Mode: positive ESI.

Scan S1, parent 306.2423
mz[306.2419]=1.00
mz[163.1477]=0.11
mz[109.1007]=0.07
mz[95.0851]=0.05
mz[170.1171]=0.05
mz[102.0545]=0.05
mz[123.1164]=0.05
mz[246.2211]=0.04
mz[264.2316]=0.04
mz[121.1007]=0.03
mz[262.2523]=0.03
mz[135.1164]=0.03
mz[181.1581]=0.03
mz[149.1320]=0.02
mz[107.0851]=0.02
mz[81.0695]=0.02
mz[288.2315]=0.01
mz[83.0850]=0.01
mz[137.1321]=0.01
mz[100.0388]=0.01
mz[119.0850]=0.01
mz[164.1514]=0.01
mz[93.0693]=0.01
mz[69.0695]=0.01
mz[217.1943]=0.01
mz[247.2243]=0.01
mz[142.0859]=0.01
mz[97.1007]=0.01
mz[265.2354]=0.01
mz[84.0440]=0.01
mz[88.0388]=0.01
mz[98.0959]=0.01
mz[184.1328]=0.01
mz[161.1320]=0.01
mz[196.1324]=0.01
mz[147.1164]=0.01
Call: Composition C19H32NO2+; not identified further. Estimated probability 0.99. Eluted at 331 s.
Peaks: 306.2419 = precursor | 288.2315 = C19H30NO+ (H2O lost) | 264.2316 = C17H30NO+ (C2H2O lost) | 262.2523 = C18H32N+ (CO2 lost) | 246.2211 = C17H28N+ (C2H4O2 lost) | 217.1943 = C16H25+ (C3H7NO2 lost) | 196.1324 = C11H18NO2+ (C8H14 lost) | 184.1328 = C10H18NO2+ (C9H14 lost) | 181.1581 = C12H21O+ (C7H11NO lost) | 170.1171 = C9H16NO2+ (C10H16 lost) | 163.1477 = C12H19+ (C7H13NO2 lost) | 161.1320 = C12H17+ (C7H15NO2 lost) | 149.1320 = C11H17+ (C8H15NO2 lost) | 147.1164 = C11H15+ (C8H17NO2 lost) | 142.0859 = C7H12NO2+ (C12H20 lost) | 137.1321 = C10H17+ (C9H15NO2 lost) | 135.1164 = C10H15+ (C9H17NO2 lost) | 123.1164 = C9H15+ (C10H17NO2 lost) | 121.1007 = C9H13+ (C10H19NO2 lost) | 119.0850 = C9H11+ (C10H21NO2 lost) | 109.1007 = C8H13+ (C11H19NO2 lost) | 107.0851 = C8H11+ (C11H21NO2 lost) | 102.0545 = C4H8NO2+ | 100.0388 = C4H6NO2+ | 98.0959 = C6H12N+ | 97.1007 = C7H13+ | 95.0851 = C7H11+ | 93.0693 = C7H9+ | 88.0388 = C3H6NO2+ | 84.0440 = C4H6NO+ | 83.0850 = C6H11+ | 81.0695 = C6H9+ | 69.0695 = C5H9+

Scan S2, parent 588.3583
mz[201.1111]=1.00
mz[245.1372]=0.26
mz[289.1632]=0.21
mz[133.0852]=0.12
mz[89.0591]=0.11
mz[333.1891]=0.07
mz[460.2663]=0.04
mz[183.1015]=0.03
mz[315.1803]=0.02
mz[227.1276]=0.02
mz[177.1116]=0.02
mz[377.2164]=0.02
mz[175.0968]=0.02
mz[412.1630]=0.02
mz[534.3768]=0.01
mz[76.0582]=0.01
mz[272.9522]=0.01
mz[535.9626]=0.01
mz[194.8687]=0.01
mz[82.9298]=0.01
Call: Ion C26H54NO13+, likely [M+NH4]+ of C26H50O13; structure open. Estimated probability 0.92. Eluted at 332 s.
Peaks: 289.1632 = C14H25O6+ | 245.1372 = C12H21O5+ | 201.1111 = C10H17O4+ | 133.0852 = C6H13O3+ | 89.0591 = C4H9O2+
Ranked candidates for C26H50O13 [M+NH4]+: O=C(O)CCCCCCC(=O)OCCOCCOCCOCCOCCOCCOCCOCCOCCO (in silico): 17% | CC(=CCCOCCOCCOCCOCCOCCOCCOCCOCCOCCOCCO)C(=O)O: 4% | other: 79%

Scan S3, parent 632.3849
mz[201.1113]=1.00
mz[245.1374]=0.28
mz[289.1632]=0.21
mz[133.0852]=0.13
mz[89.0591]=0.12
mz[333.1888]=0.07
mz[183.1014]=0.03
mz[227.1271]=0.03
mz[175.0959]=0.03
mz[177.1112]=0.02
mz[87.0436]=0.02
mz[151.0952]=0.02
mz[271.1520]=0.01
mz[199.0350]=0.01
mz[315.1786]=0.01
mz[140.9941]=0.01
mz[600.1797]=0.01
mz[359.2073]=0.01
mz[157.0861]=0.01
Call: Ion C28H58NO14+, likely [M+NH4]+ of C28H54O14; structure open. Estimated probability 0.98. Eluted at 338 s.
Peaks: 333.1888 = C16H29O7+ | 289.1632 = C14H25O6+ | 245.1374 = C12H21O5+ | 201.1113 = C10H17O4+ | 133.0852 = C6H13O3+ | 89.0591 = C4H9O2+
Ranked candidates for C28H54O14 [M+NH4]+: O=C(CCCCCCC(=O)OCCOCCOCCOCCOCCO)OCCOCCOCCOCCOCCO (in silico): 13% | O=C(O)CCCCCCC(=O)OCCOCCOCCOCCOCCOCCOCCOCCOCCOCCO (in silico): 6% | other: 81%

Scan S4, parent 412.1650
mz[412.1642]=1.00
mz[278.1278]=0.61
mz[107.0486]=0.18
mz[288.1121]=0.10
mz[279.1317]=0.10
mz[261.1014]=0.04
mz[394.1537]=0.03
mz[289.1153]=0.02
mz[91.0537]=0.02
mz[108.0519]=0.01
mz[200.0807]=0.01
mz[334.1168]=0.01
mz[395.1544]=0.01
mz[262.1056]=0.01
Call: Neutral formula C25H21N3O3 ([M+H]+); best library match Coelenteramide, SMILES O=C(Cc1ccc(O)cc1)Nc1ncc(-c2ccc(O)cc2)nc1Cc1ccccc1. (Benzenoids > Benzene and substituted derivatives). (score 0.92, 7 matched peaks). Eluted at 410 s.
Peaks: 412.1642 = precursor | 394.1537 = C25H20N3O2+ (H2O lost) | 334.1168 = C19H16N3O3+ (piece *Cc1nc(-c2ccc(O)cc2)cnc1NC(=O)Cc1ccc(O)cc1) | 288.1121 = C18H14N3O+ (C7H8O2 lost) | 278.1278 = C17H16N3O+ (piece *Nc1ncc(-c2ccc(O)cc2)nc1Cc1ccccc1) | 261.1014 = C17H13N2O+ (piece *c1ncc(-c2ccc(O)cc2)nc1Cc1ccccc1) | 200.0807 = C11H10N3O+ | 107.0486 = C7H7O+ hydroxybenzyl | 91.0537 = C7H7+ benzyl/tropylium

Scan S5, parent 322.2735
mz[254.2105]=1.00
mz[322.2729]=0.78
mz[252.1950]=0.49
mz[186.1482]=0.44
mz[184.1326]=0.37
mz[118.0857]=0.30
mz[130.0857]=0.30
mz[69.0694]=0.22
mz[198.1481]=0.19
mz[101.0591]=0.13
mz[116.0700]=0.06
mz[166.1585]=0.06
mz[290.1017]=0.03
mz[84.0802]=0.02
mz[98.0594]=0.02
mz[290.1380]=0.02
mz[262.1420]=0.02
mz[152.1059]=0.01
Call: Ion C20H36NO2+, likely [M+H]+ of C20H35NO2; structure open. Estimated probability 0.88. Eluted at 401 s.
Peaks: 322.2729 = precursor | 254.2105 = C15H28NO2+ (C5H8 lost) | 252.1950 = C15H26NO2+ (C5H10 lost) | 198.1481 = C11H20NO2+ (C9H16 lost) | 186.1482 = C10H20NO2+ (C10H16 lost) | 184.1326 = C10H18NO2+ (C10H18 lost) | 166.1585 = C11H20N+ (C9H16O2 lost) | 130.0857 = C6H12NO2+ (C14H24 lost) | 118.0857 = C5H12NO2+ | 116.0700 = C5H10NO2+ | 101.0591 = C5H9O2+ | 69.0694 = C5H9+

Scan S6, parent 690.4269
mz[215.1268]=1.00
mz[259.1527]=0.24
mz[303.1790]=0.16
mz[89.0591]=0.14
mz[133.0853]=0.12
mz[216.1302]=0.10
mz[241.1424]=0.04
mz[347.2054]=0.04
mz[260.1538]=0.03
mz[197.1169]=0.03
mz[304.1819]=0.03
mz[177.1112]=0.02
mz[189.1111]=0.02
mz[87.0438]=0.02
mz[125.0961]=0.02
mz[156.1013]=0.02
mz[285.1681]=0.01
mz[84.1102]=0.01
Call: Ion C31H64NO15+, likely [M+NH4]+ of C31H60O15; structure open. Estimated probability 0.99. Eluted at 370 s.
Peaks: 347.2054 = C17H31O7+ | 303.1790 = C15H27O6+ | 259.1527 = C13H23O5+ | 241.1424 = C13H21O4+ | 215.1268 = C11H19O4+ | 133.0853 = C6H13O3+ | 89.0591 = C4H9O2+
Ranked candidates for C31H60O15 [M+NH4]+: O=C(O)CCCCCCCC(=O)OCCOCCOCCOCCOCCOCCOCCOCCOCCOCCOCCO (in silico): 20% | other: 80%

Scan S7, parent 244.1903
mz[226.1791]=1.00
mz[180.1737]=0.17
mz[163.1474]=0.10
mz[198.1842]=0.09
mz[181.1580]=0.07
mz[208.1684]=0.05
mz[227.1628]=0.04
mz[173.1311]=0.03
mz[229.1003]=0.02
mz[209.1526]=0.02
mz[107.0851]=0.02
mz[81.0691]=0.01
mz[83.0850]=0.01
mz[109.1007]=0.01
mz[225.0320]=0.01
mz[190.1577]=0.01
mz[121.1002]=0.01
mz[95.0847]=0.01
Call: Ion C13H26NO3+, likely [M+H]+ of C13H25NO3; structure open. Class: Fatty Acyls. Estimated probability 0.96. Eluted at 384 s.
Peaks: 226.1791 = C13H24NO2+ (H2O lost) | 208.1684 = C13H22NO+ (2 H2O lost) | 198.1842 = C12H24NO+ (CH2O2 lost) | 181.1580 = C12H21O+ (CH5NO2 lost) | 180.1737 = C12H22N+ (CH2O2 + H2O lost) | 163.1474 = C12H19+ (CH7NO3 lost)
Ranked candidates for C13H25NO3 [M+H]+: 13-amino-13-oxotridecanoic acid, NC(=O)CCCCCCCCCCCC(=O)O (in silico): 21% | other: 79%

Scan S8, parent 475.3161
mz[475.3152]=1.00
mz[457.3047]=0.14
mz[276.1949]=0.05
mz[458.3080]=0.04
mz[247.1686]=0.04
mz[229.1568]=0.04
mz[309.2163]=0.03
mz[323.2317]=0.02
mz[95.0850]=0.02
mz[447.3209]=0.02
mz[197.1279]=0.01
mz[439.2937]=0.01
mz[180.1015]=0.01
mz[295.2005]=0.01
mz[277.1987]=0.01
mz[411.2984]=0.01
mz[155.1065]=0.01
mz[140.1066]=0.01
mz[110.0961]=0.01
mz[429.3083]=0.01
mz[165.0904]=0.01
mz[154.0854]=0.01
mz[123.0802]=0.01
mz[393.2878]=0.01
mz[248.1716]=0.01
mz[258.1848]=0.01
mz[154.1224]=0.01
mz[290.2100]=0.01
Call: Composition C27H43N2O5+; not identified further. Estimated probability 0.99. Eluted at 375 s.
Peaks: 475.3152 = precursor | 457.3047 = C27H41N2O4+ (H2O lost) | 447.3209 = C26H43N2O4+ (CO lost) | 439.2937 = C27H39N2O3+ (2 H2O lost) | 429.3083 = C26H41N2O3+ (CH2O2 lost) | 411.2984 = C26H39N2O2+ (CH2O2 + H2O lost) | 393.2878 = C26H37N2O+ (CH6O4 lost) | 323.2317 = C18H31N2O3+ (C9H12O2 lost) | 309.2163 = C17H29N2O3+ (C10H14O2 lost) | 295.2005 = C16H27N2O3+ (C11H16O2 lost) | 276.1949 = C17H26NO2+ (C10H17NO3 lost) | 247.1686 = C16H23O2+ | 229.1568 = C16H21O+ | 197.1279 = C10H17N2O2+ | 180.1015 = C10H14NO2+ | 165.0904 = C10H13O2+ | 155.1065 = C9H15O2+ | 154.0854 = C8H12NO2+ | 140.1066 = C8H14NO+ | 123.0802 = C8H11O+ | 110.0961 = C7H12N+ | 95.0850 = C7H11+

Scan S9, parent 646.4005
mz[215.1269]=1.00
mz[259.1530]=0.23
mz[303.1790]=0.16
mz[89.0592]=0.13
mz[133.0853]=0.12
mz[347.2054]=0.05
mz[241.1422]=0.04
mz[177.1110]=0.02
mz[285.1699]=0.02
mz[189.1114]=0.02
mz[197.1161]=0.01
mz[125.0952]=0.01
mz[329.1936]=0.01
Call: Ion C29H60NO14+, likely [M+NH4]+ of C29H56O14; structure open. Estimated probability 0.98. Eluted at 365 s.
Peaks: 347.2054 = C17H31O7+ | 303.1790 = C15H27O6+ | 259.1530 = C13H23O5+ | 215.1269 = C11H19O4+ | 133.0853 = C6H13O3+ | 89.0592 = C4H9O2+
Ranked candidates for C29H56O14 [M+NH4]+: O=C(O)CCCCCCCC(=O)OCCOCCOCCOCCOCCOCCOCCOCCOCCOCCO (in silico): 16% | other: 84%

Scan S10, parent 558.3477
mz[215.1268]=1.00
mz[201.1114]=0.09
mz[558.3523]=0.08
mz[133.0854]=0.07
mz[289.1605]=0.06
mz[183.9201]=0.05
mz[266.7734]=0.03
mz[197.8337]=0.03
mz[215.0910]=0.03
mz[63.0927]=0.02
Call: Ion C25H52NO12+, likely [M+NH4]+ of C25H48O12; structure open. Estimated probability 0.90. Eluted at 393 s.
Peaks: 558.3523 = precursor | 215.1268 = C11H19O4+ | 201.1114 = C10H17O4+ | 133.0854 = C6H13O3+
Ranked candidates for C25H48O12 [M+NH4]+: O=C(O)CCCCCCCC(=O)OCCOCCOCCOCCOCCOCCOCCOCCO (in silico): 6% | CC=C(C)C(=O)OCCOCCOCCOCCOCCOCCOCCOCCOCCOCCO: 4% | other: 90%

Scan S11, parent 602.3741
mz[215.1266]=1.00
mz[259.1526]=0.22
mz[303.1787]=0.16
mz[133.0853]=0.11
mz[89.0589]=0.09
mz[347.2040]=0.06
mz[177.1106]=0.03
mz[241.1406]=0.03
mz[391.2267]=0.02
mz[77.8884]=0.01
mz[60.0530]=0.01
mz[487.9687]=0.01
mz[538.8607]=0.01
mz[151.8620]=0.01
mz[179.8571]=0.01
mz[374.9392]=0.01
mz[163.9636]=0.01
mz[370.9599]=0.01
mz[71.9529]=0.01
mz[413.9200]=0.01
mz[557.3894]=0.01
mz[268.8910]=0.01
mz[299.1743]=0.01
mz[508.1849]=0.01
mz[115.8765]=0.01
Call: Ion C27H56NO13+, likely [M+NH4]+ of C27H52O13; structure open. Estimated probability 0.96. Eluted at 361 s.
Peaks: 303.1787 = C15H27O6+ | 259.1526 = C13H23O5+ | 215.1266 = C11H19O4+ | 133.0853 = C6H13O3+ | 89.0589 = C4H9O2+
Ranked candidates for C27H52O13 [M+NH4]+: O=C(O)CCCCCCCC(=O)OCCOCCOCCOCCOCCOCCOCCOCCOCCO (in silico): 15% | O=C(CCCCCCCC(=O)OCCOCCOCCOCCOCCO)OCCOCCOCCOCCO (in silico): 7% | other: 78%

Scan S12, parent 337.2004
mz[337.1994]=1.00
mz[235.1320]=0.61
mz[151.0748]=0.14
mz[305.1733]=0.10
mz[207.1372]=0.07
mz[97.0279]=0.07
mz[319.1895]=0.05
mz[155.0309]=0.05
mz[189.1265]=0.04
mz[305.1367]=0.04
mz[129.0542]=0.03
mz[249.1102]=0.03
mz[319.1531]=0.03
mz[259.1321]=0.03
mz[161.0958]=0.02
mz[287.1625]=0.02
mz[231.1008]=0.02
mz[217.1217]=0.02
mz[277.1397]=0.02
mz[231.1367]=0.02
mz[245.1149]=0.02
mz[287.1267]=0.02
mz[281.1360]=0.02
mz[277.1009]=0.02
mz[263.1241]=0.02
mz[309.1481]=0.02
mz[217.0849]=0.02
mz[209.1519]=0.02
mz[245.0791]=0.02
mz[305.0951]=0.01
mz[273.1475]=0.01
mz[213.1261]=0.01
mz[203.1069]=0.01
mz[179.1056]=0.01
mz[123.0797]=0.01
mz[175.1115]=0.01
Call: Composition C19H29O5+; not identified further. Estimated probability 1.00. Eluted at 414 s.
Peaks: 337.1994 = precursor | 319.1895 = C19H27O4+ (H2O lost) | 305.1733 = C18H25O4+ (CH4O lost) | 259.1321 = C16H19O3+ (C3H10O2 lost) | 249.1102 = C14H17O4+ (C5H12O lost) | 235.1320 = C14H19O3+ (C5H10O2 lost) | 207.1372 = C13H19O2+ (C6H10O3 lost) | 189.1265 = C13H17O+ (C6H12O4 lost) | 151.0748 = C9H11O2+ (C10H18O3 lost) | 129.0542 = C6H9O3+ | 97.0279 = C5H5O2+

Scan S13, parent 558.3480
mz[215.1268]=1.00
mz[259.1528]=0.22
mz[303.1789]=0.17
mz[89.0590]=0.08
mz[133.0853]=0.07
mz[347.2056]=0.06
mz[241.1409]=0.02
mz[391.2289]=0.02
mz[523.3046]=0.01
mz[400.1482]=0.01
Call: Ion C25H52NO12+, likely [M+NH4]+ of C25H48O12; structure open. Estimated probability 0.99. Eluted at 356 s.
Peaks: 303.1789 = C15H27O6+ | 259.1528 = C13H23O5+ | 215.1268 = C11H19O4+ | 133.0853 = C6H13O3+ | 89.0590 = C4H9O2+
Ranked candidates for C25H48O12 [M+NH4]+: O=C(O)CCCCCCCC(=O)OCCOCCOCCOCCOCCOCCOCCOCCO (in silico): 13% | O=C(CCCCCCCC(=O)OCCOCCOCCOCCO)OCCOCCOCCOCCO (in silico): 9% | other: 78%

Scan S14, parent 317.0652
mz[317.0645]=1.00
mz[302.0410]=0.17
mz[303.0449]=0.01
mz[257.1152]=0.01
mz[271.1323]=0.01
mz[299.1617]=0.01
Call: Composition C16H13O7+; not identified further. Estimated probability 1.00. Eluted at 336 s.
Peaks: 317.0645 = precursor | 302.0410 = C15H10O7+•

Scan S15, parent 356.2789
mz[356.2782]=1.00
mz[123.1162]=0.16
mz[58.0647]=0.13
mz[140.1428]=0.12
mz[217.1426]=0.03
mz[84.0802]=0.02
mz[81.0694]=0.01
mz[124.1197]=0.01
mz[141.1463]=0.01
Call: Composition C20H38NO4+; not identified further. Class: Fatty Acyls. Estimated probability 1.00. Eluted at 387 s.
Peaks: 356.2782 = precursor | 217.1426 = C11H21O4+ (C9H17N lost) | 140.1428 = C9H18N+ | 123.1162 = C9H15+ | 84.0802 = C5H10N+ | 81.0694 = C6H9+ | 58.0647 = C3H8N+

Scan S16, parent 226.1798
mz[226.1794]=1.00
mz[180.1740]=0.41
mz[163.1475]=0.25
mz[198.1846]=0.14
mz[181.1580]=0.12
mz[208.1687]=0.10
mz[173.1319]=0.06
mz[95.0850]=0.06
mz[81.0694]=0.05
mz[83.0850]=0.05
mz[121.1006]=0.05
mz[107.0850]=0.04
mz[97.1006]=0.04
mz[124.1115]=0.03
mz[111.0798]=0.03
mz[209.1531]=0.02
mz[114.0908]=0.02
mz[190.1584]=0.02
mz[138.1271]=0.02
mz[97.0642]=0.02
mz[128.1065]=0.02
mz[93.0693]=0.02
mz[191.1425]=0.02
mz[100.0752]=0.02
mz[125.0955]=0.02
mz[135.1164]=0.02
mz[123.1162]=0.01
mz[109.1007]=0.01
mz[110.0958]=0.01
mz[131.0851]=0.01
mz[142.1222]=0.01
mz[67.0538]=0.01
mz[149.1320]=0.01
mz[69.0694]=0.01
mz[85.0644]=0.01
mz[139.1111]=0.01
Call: Composition C13H24NO2+; not identified further. Estimated probability 1.00. Eluted at 383 s.
Peaks: 226.1794 = precursor | 209.1531 = C13H21O2+ (NH3 lost) | 208.1687 = C13H22NO+ (H2O lost) | 198.1846 = C12H24NO+ (CO lost) | 191.1425 = C13H19O+ (H2O + NH3 lost) | 190.1584 = C13H20N+ (2 H2O lost) | 181.1580 = C12H21O+ (CH3NO lost) | 180.1740 = C12H22N+ (CH2O2 lost) | 173.1319 = C13H17+ (2 H2O + NH3 lost) | 163.1475 = C12H19+ (CH5NO2 lost) | 138.1271 = C9H16N+ (C4H8O2 lost) | 128.1065 = C7H14NO+ (C6H10O lost) | 124.1115 = C8H14N+ (C5H10O2 lost) | 121.1006 = C9H13+ (C4H11NO2 lost) | 114.0908 = C6H12NO+ (C7H12O lost) | 111.0798 = C7H11O+ (C6H13NO lost) | 107.0850 = C8H11+ (C5H13NO2 lost) | 100.0752 = C5H10NO+ (C8H14O lost) | 97.1006 = C7H13+ (C6H11NO2 lost) | 97.0642 = C6H9O+ (C7H15NO lost) | 95.0850 = C7H11+ (C6H13NO2 lost) | 93.0693 = C7H9+ (C6H15NO2 lost) | 83.0850 = C6H11+ (C7H13NO2 lost) | 81.0694 = C6H9+ (C7H15NO2 lost)

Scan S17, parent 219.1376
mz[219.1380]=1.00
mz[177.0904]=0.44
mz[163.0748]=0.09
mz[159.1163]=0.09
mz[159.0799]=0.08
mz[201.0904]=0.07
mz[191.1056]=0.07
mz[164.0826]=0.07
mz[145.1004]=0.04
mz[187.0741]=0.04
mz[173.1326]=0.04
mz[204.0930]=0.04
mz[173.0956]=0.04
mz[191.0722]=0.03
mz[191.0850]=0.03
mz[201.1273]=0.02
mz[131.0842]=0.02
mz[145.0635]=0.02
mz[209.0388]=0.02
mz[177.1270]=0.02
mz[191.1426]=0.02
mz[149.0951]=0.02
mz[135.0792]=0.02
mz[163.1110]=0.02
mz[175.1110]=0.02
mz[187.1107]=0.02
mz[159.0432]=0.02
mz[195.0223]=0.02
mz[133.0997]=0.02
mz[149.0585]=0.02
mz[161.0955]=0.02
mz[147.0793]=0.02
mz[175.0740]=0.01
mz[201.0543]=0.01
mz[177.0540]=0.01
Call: Composition C14H19O2+; not identified further. Estimated probability 0.99. Eluted at 365 s.
Peaks: 219.1380 = precursor | 201.1273 = C14H17O+ (H2O lost) | 191.1426 = C13H19O+ (CO lost) | 191.1056 = C12H15O2+ (C2H4 lost) | 187.1107 = C13H15O+ (CH4O lost) | 177.1270 = C12H17O+ (C2H2O lost) | 177.0904 = C11H13O2+ (C3H6 lost) | 175.1110 = C12H15O+ (C2H4O lost) | 173.1326 = C13H17+ (CH2O2 lost) | 173.0956 = C12H13O+ (C2H6O lost) | 164.0826 = C10H12O2+• | 163.1110 = C11H15O+ (C3H4O lost) | 163.0748 = C10H11O2+ (C4H8 lost) | 159.1163 = C12H15+ (C2H4O2 lost) | 159.0799 = C11H11O+ (C3H8O lost) | 149.0951 = C10H13O+ (C4H6O lost) | 145.1004 = C11H13+ (C3H6O2 lost) | 145.0635 = C10H9O+ (C4H10O lost) | 135.0792 = C9H11O+ (C5H8O lost) | 131.0842 = C10H11+ (C4H8O2 lost)

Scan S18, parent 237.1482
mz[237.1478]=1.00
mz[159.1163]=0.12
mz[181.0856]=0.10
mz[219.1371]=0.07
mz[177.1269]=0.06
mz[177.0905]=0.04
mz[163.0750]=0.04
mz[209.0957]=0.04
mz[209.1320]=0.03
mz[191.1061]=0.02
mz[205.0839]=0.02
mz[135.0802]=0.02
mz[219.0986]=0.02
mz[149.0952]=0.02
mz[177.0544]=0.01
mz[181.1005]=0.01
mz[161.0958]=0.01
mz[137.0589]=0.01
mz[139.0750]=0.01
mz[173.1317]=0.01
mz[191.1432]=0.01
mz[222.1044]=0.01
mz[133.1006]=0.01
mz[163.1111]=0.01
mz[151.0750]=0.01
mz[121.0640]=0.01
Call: Composition C14H21O3+; not identified further. Estimated probability 1.00. Eluted at 324 s.
Peaks: 237.1478 = precursor | 219.1371 = C14H19O2+ (H2O lost) | 191.1061 = C12H15O2+ (C2H6O lost) | 181.0856 = C10H13O3+ (C4H8 lost) | 177.1269 = C12H17O+ (C2H4O2 lost) | 177.0905 = C11H13O2+ (C3H8O lost) | 173.1317 = C13H17+ (CH2O2 + H2O lost) | 163.1111 = C11H15O+ (C3H6O2 lost) | 163.0750 = C10H11O2+ (C4H10O lost) | 161.0958 = C11H13O+ (C3H8O2 lost) | 159.1163 = C12H15+ (C2H6O3 lost) | 151.0750 = C9H11O2+ (C5H10O lost) | 149.0952 = C10H13O+ (C4H8O2 lost) | 139.0750 = C8H11O2+ (C6H10O lost) | 137.0589 = C8H9O2+ (C6H12O lost) | 135.0802 = C9H11O+ (C5H10O2 lost) | 133.1006 = C10H13+ (C4H8O3 lost) | 121.0640 = C8H9O+ (C6H12O2 lost)

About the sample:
Source given for the study: environmental samples
MS platform: LTQ Orbitrap Elite
This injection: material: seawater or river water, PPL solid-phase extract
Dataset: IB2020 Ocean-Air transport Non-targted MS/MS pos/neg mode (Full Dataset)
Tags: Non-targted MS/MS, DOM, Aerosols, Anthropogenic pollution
